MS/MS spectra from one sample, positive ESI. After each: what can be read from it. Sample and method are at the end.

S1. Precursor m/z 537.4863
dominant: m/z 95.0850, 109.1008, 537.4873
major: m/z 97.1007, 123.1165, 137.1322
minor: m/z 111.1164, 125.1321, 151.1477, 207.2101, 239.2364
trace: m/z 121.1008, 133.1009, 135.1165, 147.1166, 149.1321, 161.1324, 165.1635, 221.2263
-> The ion is C34H65O4+. Likely class: Glycerolipids. (p = 0.98). RT = 16.2 min.
Annotated peaks: m/z 95.0850 C7H11+; m/z 97.1007 C7H13+; m/z 109.1008 C8H13+; m/z 111.1164 C8H15+; m/z 121.1008 C9H13+; m/z 123.1165 C9H15+; m/z 125.1321 C9H17+; m/z 133.1009 C10H13+; m/z 135.1165 C10H15+; m/z 137.1322 C10H17+; m/z 147.1166 C11H15+; m/z 149.1321 C11H17+; m/z 151.1477 C11H19+; m/z 161.1324 C12H17+; m/z 165.1635 C12H21+; m/z 207.2101 C15H27+; m/z 221.2263 C16H29+; m/z 239.2364 C16H31O+; m/z 537.4873 C34H65O4+ precursor

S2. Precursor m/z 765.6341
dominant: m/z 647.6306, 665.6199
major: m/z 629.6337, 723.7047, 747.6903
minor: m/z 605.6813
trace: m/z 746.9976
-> Not annotated. RT = 16.5 min

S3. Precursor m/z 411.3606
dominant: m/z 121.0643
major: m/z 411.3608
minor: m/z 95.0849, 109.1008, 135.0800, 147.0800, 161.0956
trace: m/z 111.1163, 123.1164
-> The ion is C29H47O+. (p = 1.00). RT = 18.2 min.
Annotated peaks: m/z 95.0849 C7H11+; m/z 109.1008 C8H13+; m/z 111.1163 C8H15+; m/z 121.0643 C8H9O+; m/z 123.1164 C9H15+; m/z 135.0800 C9H11O+; m/z 147.0800 C10H11O+; m/z 161.0956 C11H13O+; m/z 411.3608 C29H47O+ precursor

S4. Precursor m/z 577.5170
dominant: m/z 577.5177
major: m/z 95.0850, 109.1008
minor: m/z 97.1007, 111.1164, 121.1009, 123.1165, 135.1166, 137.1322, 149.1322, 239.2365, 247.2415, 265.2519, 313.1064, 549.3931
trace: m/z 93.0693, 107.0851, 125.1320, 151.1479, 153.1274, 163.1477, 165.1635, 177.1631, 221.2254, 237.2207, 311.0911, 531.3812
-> The ion is C37H69O4+. Likely class: Glycerolipids. (p = 1.00). RT = 17.9 min.
Annotated peaks: m/z 93.0693 C7H9+; m/z 95.0850 C7H11+; m/z 97.1007 C7H13+; m/z 107.0851 C8H11+; m/z 109.1008 C8H13+; m/z 111.1164 C8H15+; m/z 121.1009 C9H13+; m/z 123.1165 C9H15+; m/z 125.1320 C9H17+; m/z 135.1166 C10H15+; m/z 137.1322 C10H17+; m/z 149.1322 C11H17+; m/z 151.1479 C11H19+; m/z 153.1274 C10H17O+; m/z 163.1477 C12H19+; m/z 165.1635 C12H21+; m/z 177.1631 C13H21+; m/z 221.2254 C16H29+; m/z 237.2207 C16H29O+; m/z 239.2365 C16H31O+; m/z 247.2415 C18H31+; m/z 265.2519 C18H33O+; m/z 577.5177 C37H69O4+ precursor

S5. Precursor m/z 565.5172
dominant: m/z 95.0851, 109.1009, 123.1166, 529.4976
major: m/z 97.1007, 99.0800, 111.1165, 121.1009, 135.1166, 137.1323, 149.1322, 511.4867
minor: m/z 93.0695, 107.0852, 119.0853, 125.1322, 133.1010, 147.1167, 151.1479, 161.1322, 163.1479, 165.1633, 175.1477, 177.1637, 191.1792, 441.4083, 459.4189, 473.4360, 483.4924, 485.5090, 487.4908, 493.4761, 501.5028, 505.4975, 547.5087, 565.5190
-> The ion is C36H69O4+. (p = 1.00). RT = 16.9 min.
Annotated peaks: m/z 93.0695 C7H9+; m/z 95.0851 C7H11+; m/z 97.1007 C7H13+; m/z 99.0800 C6H11O+; m/z 107.0852 C8H11+; m/z 109.1009 C8H13+; m/z 111.1165 C8H15+; m/z 119.0853 C9H11+; m/z 121.1009 C9H13+; m/z 123.1166 C9H15+; m/z 125.1322 C9H17+; m/z 133.1010 C10H13+; m/z 135.1166 C10H15+; m/z 137.1323 C10H17+; m/z 147.1167 C11H15+; m/z 149.1322 C11H17+; m/z 151.1479 C11H19+; m/z 161.1322 C12H17+; m/z 163.1479 C12H19+; m/z 165.1633 C12H21+; m/z 175.1477 C13H19+; m/z 177.1637 C13H21+; m/z 191.1792 C14H23+; m/z 483.4924 C35H63+ loss of CH6O4; m/z 493.4761 C36H61+ loss of H8O4; m/z 501.5028 C35H65O+ loss of CH2O2 + H2O; m/z 505.4975 C34H65O2+ loss of C2H4O2; m/z 511.4867 C36H63O+ loss of 3 H2O; m/z 529.4976 C36H65O2+ loss of 2 H2O; m/z 547.5087 C36H67O3+ loss of H2O; m/z 565.5190 C36H69O4+ precursor

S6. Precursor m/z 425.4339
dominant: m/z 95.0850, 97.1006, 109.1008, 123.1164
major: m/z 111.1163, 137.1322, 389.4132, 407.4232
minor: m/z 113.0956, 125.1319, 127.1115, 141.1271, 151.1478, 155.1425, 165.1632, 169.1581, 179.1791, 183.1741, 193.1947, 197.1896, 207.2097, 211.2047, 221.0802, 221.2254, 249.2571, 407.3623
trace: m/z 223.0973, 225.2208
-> C28H57O2+; most likely C28H56O2 as [M+H]+. No structure assigned. Likely class: Fatty Acyls. (p = 0.99). RT = 17.9 min.
Annotated peaks: m/z 95.0850 C7H11+; m/z 97.1006 C7H13+; m/z 109.1008 C8H13+; m/z 111.1163 C8H15+; m/z 113.0956 C7H13O+; m/z 123.1164 C9H15+; m/z 125.1319 C9H17+; m/z 127.1115 C8H15O+; m/z 137.1322 C10H17+; m/z 141.1271 C9H17O+; m/z 151.1478 C11H19+; m/z 155.1425 C10H19O+; m/z 165.1632 C12H21+; m/z 169.1581 C11H21O+; m/z 179.1791 C13H23+; m/z 183.1741 C12H23O+; m/z 193.1947 C14H25+; m/z 197.1896 C13H25O+; m/z 207.2097 C15H27+; m/z 211.2047 C14H27O+; m/z 221.2254 C16H29+; m/z 225.2208 C15H29O+; m/z 389.4132 C28H53+ loss of 2 H2O; m/z 407.4232 C28H55O+ loss of H2O

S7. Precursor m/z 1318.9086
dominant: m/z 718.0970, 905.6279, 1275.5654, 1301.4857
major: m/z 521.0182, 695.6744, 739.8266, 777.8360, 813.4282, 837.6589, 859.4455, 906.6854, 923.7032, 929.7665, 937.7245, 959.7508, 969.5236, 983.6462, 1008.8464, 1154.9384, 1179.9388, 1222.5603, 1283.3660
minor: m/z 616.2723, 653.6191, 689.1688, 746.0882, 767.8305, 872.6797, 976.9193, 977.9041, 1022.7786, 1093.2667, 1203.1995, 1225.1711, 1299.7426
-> Unassigned. RT = 18.6 min

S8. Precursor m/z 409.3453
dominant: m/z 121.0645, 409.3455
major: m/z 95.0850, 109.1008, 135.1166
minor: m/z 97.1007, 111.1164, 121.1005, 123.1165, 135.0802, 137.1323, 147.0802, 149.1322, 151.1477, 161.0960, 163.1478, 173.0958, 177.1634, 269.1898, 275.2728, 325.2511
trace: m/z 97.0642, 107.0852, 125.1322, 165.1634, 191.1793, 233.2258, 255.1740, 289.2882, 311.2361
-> The ion is C29H45O+. Likely class: Steroids and steroid derivatives. (p = 0.98). RT = 16.5 min.
Annotated peaks: m/z 95.0850 C7H11+; m/z 97.0642 C6H9O+; m/z 97.1007 C7H13+; m/z 107.0852 C8H11+; m/z 109.1008 C8H13+; m/z 111.1164 C8H15+; m/z 121.0645 C8H9O+; m/z 121.1005 C9H13+; m/z 123.1165 C9H15+; m/z 125.1322 C9H17+; m/z 135.0802 C9H11O+; m/z 135.1166 C10H15+; m/z 137.1323 C10H17+; m/z 147.0802 C10H11O+; m/z 149.1322 C11H17+; m/z 151.1477 C11H19+; m/z 161.0960 C11H13O+; m/z 163.1478 C12H19+; m/z 165.1634 C12H21+; m/z 173.0958 C12H13O+; m/z 177.1634 C13H21+; m/z 191.1793 C14H23+; m/z 233.2258 C17H29+ loss of C12H16O; m/z 255.1740 C18H23O+ loss of C11H22; m/z 269.1898 C19H25O+ loss of C10H20; m/z 275.2728 C20H35+ loss of C9H10O; m/z 289.2882 C21H37+ loss of C8H8O; m/z 311.2361 C22H31O+ loss of C7H14; m/z 325.2511 C23H33O+ loss of C6H12; m/z 409.3455 C29H45O+ precursor

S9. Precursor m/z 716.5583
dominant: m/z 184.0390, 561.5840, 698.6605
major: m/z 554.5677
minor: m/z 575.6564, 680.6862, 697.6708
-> Not annotated. RT = 18.4 min

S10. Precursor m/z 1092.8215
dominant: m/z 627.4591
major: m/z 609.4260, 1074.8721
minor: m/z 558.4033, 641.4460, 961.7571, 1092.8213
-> Unknown. RT = 19.0 min

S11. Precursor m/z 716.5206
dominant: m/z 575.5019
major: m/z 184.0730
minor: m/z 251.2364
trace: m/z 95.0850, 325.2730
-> The ion is C39H75NO8P+. Likely class: Glycerophospholipids. (p = 1.00). RT = 19.0 min.
Annotated peaks: m/z 95.0850 C7H11+; m/z 184.0730 C5H15NO4P+; m/z 251.2364 C17H31O+; m/z 325.2730 C20H37O3+; m/z 575.5019 C37H67O4+ loss of C2H8NO4P

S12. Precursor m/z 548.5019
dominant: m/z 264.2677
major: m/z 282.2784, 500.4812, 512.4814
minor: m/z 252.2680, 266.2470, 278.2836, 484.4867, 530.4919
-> ceramide; Cer 18:1;O2/17:2; C35H65NO3; [M+H]+. RT = 20.4 min.
Annotated peaks: m/z 252.2680 C17H34N+; m/z 264.2677 C18H34N+; m/z 266.2470 C17H32NO+; m/z 278.2836 C19H36N+; m/z 282.2784 C18H36NO+; m/z 484.4867 C34H62N+ loss of CH2O2 + H2O; m/z 500.4812 C34H62NO+ loss of CH4O2; m/z 512.4814 C35H62NO+ loss of 2 H2O; m/z 530.4919 C35H64NO2+ loss of H2O

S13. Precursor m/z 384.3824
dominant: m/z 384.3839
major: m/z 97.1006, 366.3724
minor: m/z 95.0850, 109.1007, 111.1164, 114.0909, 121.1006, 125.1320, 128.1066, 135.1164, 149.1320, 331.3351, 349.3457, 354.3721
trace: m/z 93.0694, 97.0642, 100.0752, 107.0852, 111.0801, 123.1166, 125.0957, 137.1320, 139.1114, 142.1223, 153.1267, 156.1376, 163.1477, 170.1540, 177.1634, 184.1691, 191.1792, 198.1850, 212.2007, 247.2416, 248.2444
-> The ion is C24H50NO2+. (p = 0.99). RT = 18.1 min.
Annotated peaks: m/z 93.0694 C7H9+; m/z 95.0850 C7H11+; m/z 97.0642 C6H9O+; m/z 97.1006 C7H13+; m/z 100.0752 C5H10NO+; m/z 107.0852 C8H11+; m/z 109.1007 C8H13+; m/z 111.0801 C7H11O+; m/z 111.1164 C8H15+; m/z 114.0909 C6H12NO+; m/z 121.1006 C9H13+; m/z 123.1166 C9H15+; m/z 125.0957 C8H13O+; m/z 125.1320 C9H17+; m/z 128.1066 C7H14NO+; m/z 135.1164 C10H15+; m/z 137.1320 C10H17+; m/z 139.1114 C9H15O+; m/z 142.1223 C8H16NO+; m/z 149.1320 C11H17+; m/z 153.1267 C10H17O+; m/z 156.1376 C9H18NO+; m/z 163.1477 C12H19+; m/z 170.1540 C10H20NO+; m/z 177.1634 C13H21+; m/z 184.1691 C11H22NO+; m/z 191.1792 C14H23+ loss of C10H27NO2; m/z 198.1850 C12H24NO+ loss of C12H26O; m/z 212.2007 C13H26NO+ loss of C11H24O; m/z 331.3351 C24H43+ loss of 2 H2O + NH3; m/z 349.3457 C24H45O+ loss of H2O + NH3; m/z 354.3721 C23H48NO+ loss of CH2O; m/z 366.3724 C24H48NO+ loss of H2O; m/z 384.3839 C24H50NO2+ precursor

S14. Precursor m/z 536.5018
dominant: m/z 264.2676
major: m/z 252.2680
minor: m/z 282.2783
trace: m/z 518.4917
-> Lipid: Cer 18:1;O2/16:1 (C34H65NO3, [M+H]+). Double-bond positions are not determined. RT = 20.4 min.
Annotated peaks: m/z 252.2680 C17H34N+; m/z 264.2676 C18H34N+; m/z 282.2783 C18H36NO+; m/z 518.4917 C34H64NO2+ loss of H2O

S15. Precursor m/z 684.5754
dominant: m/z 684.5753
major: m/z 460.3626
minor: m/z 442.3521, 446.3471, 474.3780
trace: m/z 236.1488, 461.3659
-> [M+H]+ of DGTS 30:0, C40H77NO7 (rule-based lipid annotation). RT = 19.7 min.
Annotated peaks: m/z 236.1488 C10H22NO5+; m/z 442.3521 C25H48NO5+; m/z 446.3471 C24H48NO6+; m/z 460.3626 C25H50NO6+; m/z 474.3780 C26H52NO6+; m/z 684.5753 C40H78NO7+ precursor

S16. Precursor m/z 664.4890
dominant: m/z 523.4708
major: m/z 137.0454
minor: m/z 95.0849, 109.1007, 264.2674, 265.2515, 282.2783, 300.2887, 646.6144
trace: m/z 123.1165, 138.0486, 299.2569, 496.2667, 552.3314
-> Level 3: PE 30:0 | C35H70NO8P | [M+H]+. RT = 18.6 min.
Annotated peaks: m/z 95.0849 C7H11+; m/z 109.1007 C8H13+; m/z 123.1165 C9H15+; m/z 264.2674 C18H34N+; m/z 265.2515 C18H33O+; m/z 282.2783 C18H36NO+; m/z 299.2569 C18H35O3+; m/z 300.2887 C18H38NO2+; m/z 523.4708 C33H63O4+ loss of C2H8NO4P

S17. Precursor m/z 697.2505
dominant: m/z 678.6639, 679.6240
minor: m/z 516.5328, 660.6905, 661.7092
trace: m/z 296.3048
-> Unassigned. RT = 17.2 min

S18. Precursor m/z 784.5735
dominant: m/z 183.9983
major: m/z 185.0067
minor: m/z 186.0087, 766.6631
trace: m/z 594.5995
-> No annotation. RT = 18.1 min

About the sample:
Source given for the study: soil microbial community
Mass spectrometer: LTQ Orbitrap Velos Pro
This injection: time: 90 min after wet-up; material: arid grassland soil; treatment: rewetting with water to 19% gravimetric water; method: LC-MS/MS positive mode, reversed-phase lipidomics
Title: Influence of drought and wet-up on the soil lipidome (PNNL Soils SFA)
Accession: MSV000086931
